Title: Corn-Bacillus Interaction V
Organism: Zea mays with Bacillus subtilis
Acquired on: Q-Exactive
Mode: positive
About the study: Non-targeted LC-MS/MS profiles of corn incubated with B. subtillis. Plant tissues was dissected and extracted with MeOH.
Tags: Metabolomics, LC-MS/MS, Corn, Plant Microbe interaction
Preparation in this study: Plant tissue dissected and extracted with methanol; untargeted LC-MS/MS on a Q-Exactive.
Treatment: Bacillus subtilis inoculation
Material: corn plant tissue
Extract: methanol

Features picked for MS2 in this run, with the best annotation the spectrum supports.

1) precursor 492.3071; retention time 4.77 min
{"msms": {"487.914": 4,"476.328": 6,"458.322": 7,"453.193": 14,"383.308": 6,"357.208": [20, "C18H32NO4P+•"],"331.134": 6,"288.925": 13,"220.937": 6,"185.079": 6,"185.043": 8,"184.073": [100, "C5H15NO4P+"],"139.103": 4,"138.057": 4,"125.001": [5, "C2H6O4P+"],"120.892": 4,"104.107": [88, "C5H14NO+"],"90.978": 18,"86.097": [25, "C5H12N+"],"81.071": [5, "C6H9+"]}}
Best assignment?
[M+H]+ of LPC 16:2, C24H46NO7P (rule-based lipid annotation). The chain is known only by its carbons and double bonds.

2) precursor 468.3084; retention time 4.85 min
{"msms": {"468.309": [17, "C22H47NO7P+ (precursor)"],"451.306": 1,"450.297": [9, "C22H45NO6P+ (H2O lost)"],"424.234": 13,"340.283": [4, "C20H38NO3+ (C2H9O4P lost)"],"285.248": 2,"258.112": 1,"185.077": 5,"184.073": [100, "C5H15NO4P+"],"184.050": 3,"125.000": [8, "C2H6O4P+"],"105.110": 4,"104.107": [83, "C5H14NO+"],"86.096": [16, "C5H12N+"]}}
Which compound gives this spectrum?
lysophosphatidylcholine; LPC 14:0; C22H46NO7P; [M+H]+.

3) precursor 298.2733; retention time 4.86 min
{"msms": {"282.275": 2,"281.266": 27,"280.263": [100, "C18H34NO+ (H2O lost)"],"262.253": [6, "C18H32N+ (2 H2O lost)"],"251.256": 2,"250.253": [10, "C17H32N+ (CH4O2 lost)"],"135.117": 3,"133.101": 3,"123.117": 2,"121.101": [5, "C9H13+ (C9H23NO2 lost)"],"119.086": 4,"109.101": [6, "C8H13+ (C10H23NO2 lost)"],"107.085": 4,"105.070": 3,"100.076": 3,"98.060": 2,"97.101": 3,"96.082": 2,"95.086": [11, "C7H11+"],"94.066": 2,"93.070": [5, "C7H9+"],"91.054": [4, "C7H7+"],"86.060": 3,"83.086": [5, "C6H11+"],"82.065": 4,"81.070": [10, "C6H9+"],"80.050": 1,"79.054": [6, "C6H7+"]}}
Identity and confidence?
Ion formula C18H36NO2+; adduct and structure open.

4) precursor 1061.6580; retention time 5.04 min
{"msms": {"544.326": 1,"543.325": 13,"542.321": 38,"485.254": 1,"484.251": 12,"483.248": 45,"337.273": 4,"146.982": [14, "C2H5NaO4P+"],"105.110": 5,"104.107": [100, "C5H14NO+"],"86.096": [12, "C5H12N+"]}}
Best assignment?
Ion formula C52H100N2NaO14P2+; adduct and structure open.

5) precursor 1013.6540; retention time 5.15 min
{"msms": {"1013.659": [1, "C48H100N2NaO14P2+ (precursor)"],"520.338": 2,"519.325": 14,"518.321": 50,"518.249": 2,"496.341": 1,"460.252": 12,"459.248": 47,"313.274": 5,"184.074": 7,"146.982": [13, "C2H5NaO4P+"],"105.112": 5,"104.107": [100, "C5H14NO+"],"86.097": [13, "C5H12N+"]}}
What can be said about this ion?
Ion formula C48H100N2NaO14P2+; adduct and structure open. Class: Glycerophospholipids.

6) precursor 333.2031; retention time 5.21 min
{"msms": {"333.203": [100, "C18H30NaO4+ (precursor)"],"317.199": 1,"316.196": 9,"315.193": [36, "C18H28NaO3+ (H2O lost)"],"196.103": 1,"195.099": [4, "C9H16NaO3+ (C9H14O lost)"],"143.070": 1,"133.086": 1,"91.054": 1,"89.060": 2,"85.101": 1}}
What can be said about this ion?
C18H30NaO4+; most likely C18H30O4 as [M+Na]+. No structure assigned.

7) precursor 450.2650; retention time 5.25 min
{"msms": {"450.265": [92, "C23H41NNaO4S+ (precursor)"],"447.348": 7,"387.270": 10,"386.267": [45, "C22H37NNaO3+ (CH4OS lost)"],"339.287": 8,"338.277": 58,"337.273": 100,"263.236": 11,"188.035": 14,"169.026": 48,"135.080": [8, "C9H11O+"],"133.101": [8, "C10H13+"],"123.117": [9, "C9H15+"],"121.101": [10, "C9H13+"],"120.089": 8,"119.086": [95, "C9H11+"],"113.000": 55,"109.101": [20, "C8H13+"],"107.085": [13, "C8H11+"],"105.070": [6, "C8H9+"],"97.101": [9, "C7H13+"],"96.089": 6,"95.086": [36, "C7H11+"],"93.070": [13, "C7H9+"],"91.054": [8, "C7H7+"],"83.086": [15, "C6H11+"],"81.070": [36, "C6H9+"],"79.055": [8, "C6H7+"]}}
Identity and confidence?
C23H41NNaO4S+; most likely C23H41NO4S as [M+Na]+. No structure assigned. Class: Carboxylic acids and derivatives. Another ion of the same compound would help confirm this.

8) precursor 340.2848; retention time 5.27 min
{"msms": {"340.285": [7, "C20H38NO3+ (precursor)"],"295.226": [8, "C18H31O3+ (C2H7N lost)"],"293.210": 32,"278.219": 25,"277.216": [100, "C18H29O2+ (C2H9NO lost)"],"179.143": [10, "C12H19O+ (C8H19NO2 lost)"],"165.093": 5,"161.133": [8, "C12H17+ (C8H21NO3 lost)"],"151.112": [23, "C10H15O+ (C10H23NO2 lost)"],"149.133": [8, "C11H17+ (C9H21NO3 lost)"],"147.117": [8, "C11H15+ (C9H23NO3 lost)"],"139.113": 6,"135.117": [9, "C10H15+"],"133.101": [8, "C10H13+"],"125.097": [9, "C8H13O+"],"123.118": 7,"121.101": [15, "C9H13+"],"119.087": 6,"109.101": [18, "C8H13+"],"107.086": [12, "C8H11+"],"97.101": [8, "C7H13+"],"95.086": [20, "C7H11+"],"95.049": [9, "C6H7O+"],"93.070": [16, "C7H9+"],"83.086": [11, "C6H11+"],"82.074": 6,"81.070": [22, "C6H9+"],"79.054": [12, "C6H7+"]}}
What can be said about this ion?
Ion formula C20H38NO3+; adduct and structure open.
